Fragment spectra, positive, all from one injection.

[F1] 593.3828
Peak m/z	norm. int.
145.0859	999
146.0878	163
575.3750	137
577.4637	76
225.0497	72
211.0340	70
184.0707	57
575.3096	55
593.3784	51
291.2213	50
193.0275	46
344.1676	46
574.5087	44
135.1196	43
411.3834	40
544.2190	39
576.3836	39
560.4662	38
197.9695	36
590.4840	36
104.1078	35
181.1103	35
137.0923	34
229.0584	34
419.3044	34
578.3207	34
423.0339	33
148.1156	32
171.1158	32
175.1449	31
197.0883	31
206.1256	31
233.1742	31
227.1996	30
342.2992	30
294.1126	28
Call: Unassigned. It comes off at 10.9 min.

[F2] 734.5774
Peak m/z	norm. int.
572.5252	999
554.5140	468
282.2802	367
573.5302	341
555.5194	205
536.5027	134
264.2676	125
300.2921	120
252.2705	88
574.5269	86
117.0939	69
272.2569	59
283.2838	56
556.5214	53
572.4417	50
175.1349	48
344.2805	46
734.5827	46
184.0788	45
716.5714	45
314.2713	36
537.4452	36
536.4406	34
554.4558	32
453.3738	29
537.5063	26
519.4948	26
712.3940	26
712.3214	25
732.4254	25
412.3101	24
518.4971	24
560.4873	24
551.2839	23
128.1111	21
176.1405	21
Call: Ion C40H80NO10+, likely [M+H]+ of C40H79NO10; structure open. Class: Sphingolipids. Confidence 0.97. It comes off at 11.5 min.
Peak formulas, by exact mass: 264.2676 = C18H34N+ | 282.2802 = C18H36NO+ | 344.2805 = C19H38NO4+ | 536.5027 = C34H66NO3+ | 554.5140 = C34H68NO4+ | 572.5252 = C34H70NO5+ | 734.5827 = precursor

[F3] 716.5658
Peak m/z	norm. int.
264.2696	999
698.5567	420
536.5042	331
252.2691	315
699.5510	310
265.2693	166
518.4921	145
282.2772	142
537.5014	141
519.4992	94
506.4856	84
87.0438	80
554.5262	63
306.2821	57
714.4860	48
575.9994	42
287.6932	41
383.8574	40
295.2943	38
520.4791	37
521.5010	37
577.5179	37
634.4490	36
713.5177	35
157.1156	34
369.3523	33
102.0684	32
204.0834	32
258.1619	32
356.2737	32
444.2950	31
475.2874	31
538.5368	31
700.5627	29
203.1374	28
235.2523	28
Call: Ion C40H78NO9+, likely [M+H]+ of C40H77NO9; structure open. Class: Sphingolipids. Confidence 0.96. It comes off at 12.1 min.
Peak formulas, by exact mass: 87.0438 = C4H7O2+ | 252.2691 = C17H34N+ | 264.2696 = C18H34N+ | 518.4921 = C34H64NO2+ | 536.5042 = C34H66NO3+ | 537.5014 = C38H65O+ | 698.5567 = C40H76NO8+ (H2O lost)

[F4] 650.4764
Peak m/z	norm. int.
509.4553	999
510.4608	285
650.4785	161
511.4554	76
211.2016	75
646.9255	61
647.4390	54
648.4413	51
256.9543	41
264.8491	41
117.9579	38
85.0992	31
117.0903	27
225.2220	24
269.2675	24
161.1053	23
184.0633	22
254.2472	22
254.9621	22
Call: PE 29:0, C34H68NO8P, [M+H]+; phosphatidylethanolamine by its class-specific fragments. It comes off at 12.1 min.
Peak formulas, by exact mass: 509.4553 = C32H61O4+ | 650.4785 = precursor

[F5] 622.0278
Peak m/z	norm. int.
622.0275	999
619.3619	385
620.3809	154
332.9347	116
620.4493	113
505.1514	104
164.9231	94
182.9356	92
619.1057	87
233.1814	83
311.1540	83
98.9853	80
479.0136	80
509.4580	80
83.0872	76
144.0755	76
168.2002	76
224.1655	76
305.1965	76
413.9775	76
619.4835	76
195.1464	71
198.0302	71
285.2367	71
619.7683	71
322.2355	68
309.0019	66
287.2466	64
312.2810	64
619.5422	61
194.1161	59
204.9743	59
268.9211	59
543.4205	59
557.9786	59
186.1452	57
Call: Unassigned. It comes off at 12.2 min.

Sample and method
Sample origin: Mus musculus
MS platform: maXis
Preparation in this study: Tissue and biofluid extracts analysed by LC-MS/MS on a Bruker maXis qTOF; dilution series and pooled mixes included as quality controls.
Material: cecum
Treatment: poly I:C, no Streptococcus
Data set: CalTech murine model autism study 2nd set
